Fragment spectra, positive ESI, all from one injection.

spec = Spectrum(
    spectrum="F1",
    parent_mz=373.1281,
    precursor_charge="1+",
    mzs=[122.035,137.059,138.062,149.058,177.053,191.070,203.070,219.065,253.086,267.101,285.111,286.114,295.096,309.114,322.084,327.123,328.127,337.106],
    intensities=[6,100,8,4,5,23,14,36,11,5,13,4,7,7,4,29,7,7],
    assignment=["","C8H9O2+","","","C10H9O3+","C11H11O3+","C12H11O3+","C12H11O4+","C16H13O3+","C17H15O3+","C17H17O4+ (loss of C3H4O3)","","C18H15O4+ (loss of C2H6O3)","C19H17O4+ (loss of CH2O2 + H2O)","","C19H19O5+ (loss of CH2O2)","","C20H17O5+ (loss of 2 H2O)"]
)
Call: C20H21O7+; most likely C20H20O7 as [M+H]+. No structure assigned. RT 4.8 min.

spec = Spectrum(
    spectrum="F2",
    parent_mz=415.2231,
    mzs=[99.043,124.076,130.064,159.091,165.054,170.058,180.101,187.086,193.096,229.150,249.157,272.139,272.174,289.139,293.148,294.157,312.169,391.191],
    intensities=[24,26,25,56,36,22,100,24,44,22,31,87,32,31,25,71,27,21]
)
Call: Unknown. RT 4.5 min.

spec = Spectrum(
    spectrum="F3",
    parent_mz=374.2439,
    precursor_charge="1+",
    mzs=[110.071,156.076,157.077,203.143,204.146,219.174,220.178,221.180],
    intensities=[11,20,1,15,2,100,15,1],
    assignment=["C5H8N3+","C6H10N3O2+","","C14H19O+","","C15H23O+","",""]
)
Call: C21H32N3O3+; most likely C21H31N3O3 as [M+H]+. No structure assigned. Class: Carboxylic acids and derivatives. RT 5.1 min.
Possible structures for C21H31N3O3 [M+H]+ (probability): CC(C)(C)c1cc(CNC(Cc2cnc[nH]2)C(=O)O)cc(C(C)(C)C)c1O (in silico), p=20%; not listed, p=80%

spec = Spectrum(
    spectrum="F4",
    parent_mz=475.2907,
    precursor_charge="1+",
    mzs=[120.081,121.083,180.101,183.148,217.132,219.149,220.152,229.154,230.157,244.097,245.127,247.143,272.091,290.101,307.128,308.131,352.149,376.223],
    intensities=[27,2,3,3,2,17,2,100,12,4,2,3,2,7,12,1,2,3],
    assignment=["C8H10N+","","","","","C13H19N2O+","","C11H21N2O3+","","","","","","C15H16NO5+","C15H19N2O5+","","",""]
)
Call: C25H39N4O5+; most likely C25H38N4O5 as [M+H]+. No structure assigned. RT 4.6 min.
Possible structures for C25H38N4O5 [M+H]+ (probability): CCC(C)C(NC(=O)C1CCCN1C(=O)C(Cc1ccccc1)NC(=O)C(N)C(C)C)C(=O)O (in silico), p=12%; CC(C)CC(NC(=O)C1CCCN1C(=O)C(Cc1ccccc1)NC(=O)C(N)C(C)C)C(=O)O (in silico), p=5%; not listed, p=83%

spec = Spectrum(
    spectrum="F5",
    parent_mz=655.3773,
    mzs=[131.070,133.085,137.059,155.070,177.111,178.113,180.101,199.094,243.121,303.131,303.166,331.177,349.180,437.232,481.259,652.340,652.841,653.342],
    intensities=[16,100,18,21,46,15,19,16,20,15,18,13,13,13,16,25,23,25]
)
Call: Unassigned. RT 4.9 min.

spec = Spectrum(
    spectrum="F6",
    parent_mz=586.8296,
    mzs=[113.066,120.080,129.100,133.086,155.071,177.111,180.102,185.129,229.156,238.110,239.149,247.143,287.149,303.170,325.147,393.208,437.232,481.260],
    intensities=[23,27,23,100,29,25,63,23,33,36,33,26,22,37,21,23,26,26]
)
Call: No annotation. RT 4.7 min.

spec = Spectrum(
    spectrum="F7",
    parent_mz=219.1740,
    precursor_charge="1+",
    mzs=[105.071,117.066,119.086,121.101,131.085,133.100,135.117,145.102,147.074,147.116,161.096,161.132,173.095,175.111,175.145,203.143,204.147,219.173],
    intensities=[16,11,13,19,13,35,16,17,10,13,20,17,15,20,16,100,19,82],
    assignment=["C8H9+","","C9H11+","C9H13+ (loss of C6H10O)","C10H11+ (loss of C5H12O)","C10H13+ (loss of C5H10O)","C10H15+ (loss of C5H8O)","C11H13+ (loss of C4H10O)","","C11H15+ (loss of C4H8O)","C11H13O+ (loss of C4H10)","C12H17+ (loss of C3H6O)","","C12H15O+ (loss of C3H8)","","C14H19O+ (loss of CH4)","","C15H23O+ precursor"]
)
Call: The ion is C15H23O+. RT 5.6 min.

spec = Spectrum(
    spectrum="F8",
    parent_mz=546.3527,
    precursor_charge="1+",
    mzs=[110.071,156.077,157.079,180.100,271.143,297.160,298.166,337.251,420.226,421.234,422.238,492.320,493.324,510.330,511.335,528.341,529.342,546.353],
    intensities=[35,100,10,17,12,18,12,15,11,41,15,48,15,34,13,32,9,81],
    assignment=["C5H8N3+","C6H10N3O2+","","","","","","","","","","C30H42N3O3+ (loss of 3 H2O)","","C30H44N3O4+ (loss of 2 H2O)","","C30H46N3O5+ (loss of H2O)","","C30H48N3O6+ precursor"]
)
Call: Tentative: His-CA (C30H47N3O6, [M+H]+), C(=O)(O)C(Cc1c[nH]cn1)NC(=O)CCC(C)C1CCC2C3C(O)CC4CC(O)CCC4(C)C3CC(O)C12C, or a close isomer. RT 5.6 min.

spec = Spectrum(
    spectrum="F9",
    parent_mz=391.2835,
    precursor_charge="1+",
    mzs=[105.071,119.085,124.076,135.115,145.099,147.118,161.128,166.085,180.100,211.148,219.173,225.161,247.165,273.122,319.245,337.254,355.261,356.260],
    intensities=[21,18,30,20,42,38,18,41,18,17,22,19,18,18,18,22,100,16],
    assignment=["C8H9+","C9H11+","","","","C11H15+","","","","C16H19+","C15H23O+","","","","C24H31+ (loss of H8O4)","C24H33O+ (loss of 3 H2O)","C24H35O2+ (loss of 2 H2O)",""]
)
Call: The ion is C24H39O4+. RT 5.6 min.

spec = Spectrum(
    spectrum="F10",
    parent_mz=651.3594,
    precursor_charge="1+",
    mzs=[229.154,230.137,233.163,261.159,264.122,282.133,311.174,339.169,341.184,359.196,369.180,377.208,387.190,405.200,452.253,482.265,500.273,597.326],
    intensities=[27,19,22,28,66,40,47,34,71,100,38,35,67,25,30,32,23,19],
    assignment=["C11H21N2O3+","C11H20NO4+","","C15H21N2O2+","","","","","","","","","","","C20H38NO10+","","C27H38N3O6+","C32H45N4O7+ (loss of 3 H2O)"]
)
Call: C32H51N4O10+; most likely C32H50N4O10 as [M+H]+. No structure assigned. Class: Carboxylic acids and derivatives. RT 4.7 min.
Possible structures for C32H50N4O10 [M+H]+ (probability): CC(C)CC(NC(=O)C(Cc1ccccc1)NCC(=O)C(O)C(O)C(O)CO)C(=O)NC(CC(C)C)C(=O)N1CCCC1C(=O)O (in silico), p=18%; not listed, p=82%

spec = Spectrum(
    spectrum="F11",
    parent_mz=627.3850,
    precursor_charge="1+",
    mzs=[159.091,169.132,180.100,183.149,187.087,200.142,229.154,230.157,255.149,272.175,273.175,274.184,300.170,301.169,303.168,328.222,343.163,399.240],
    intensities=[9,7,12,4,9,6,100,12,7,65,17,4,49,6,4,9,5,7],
    assignment=["C10H11N2+","","","C10H19N2O+","C11H11N2O+","C14H18N+","C11H21N2O3+","","C16H19N2O+","C16H22N3O+","","","","","","","","C22H31N4O3+"]
)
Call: C33H51N6O6+; most likely C33H50N6O6 as [M+H]+. No structure assigned. Class: Polypeptides. RT 5.5 min.

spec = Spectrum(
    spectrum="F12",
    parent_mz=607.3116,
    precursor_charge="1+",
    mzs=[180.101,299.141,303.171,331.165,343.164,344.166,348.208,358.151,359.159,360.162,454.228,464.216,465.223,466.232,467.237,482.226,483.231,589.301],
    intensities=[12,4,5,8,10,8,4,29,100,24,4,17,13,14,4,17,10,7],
    assignment=["C10H14NO2+","","","","","C23H22NO2+","C22H26N3O+","","","","C26H32NO6+","C26H30N3O5+","","","","C26H32N3O6+","C30H31N2O4+","C33H41N4O6+ (loss of H2O)"]
)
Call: C33H43N4O7+; most likely C33H42N4O7 as [M+H]+. No structure assigned. Class: Tetrapyrroles and derivatives. RT 5.0 min.

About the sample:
The study covers: Homo sapiens, Rattus norvegicus
Mass spectrometer: maXis
Preparation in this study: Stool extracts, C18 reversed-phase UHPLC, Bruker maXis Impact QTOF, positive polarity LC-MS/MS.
Material: stool
Method: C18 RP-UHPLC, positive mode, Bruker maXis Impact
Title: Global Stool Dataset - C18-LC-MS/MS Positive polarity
Keywords: Stool
Repository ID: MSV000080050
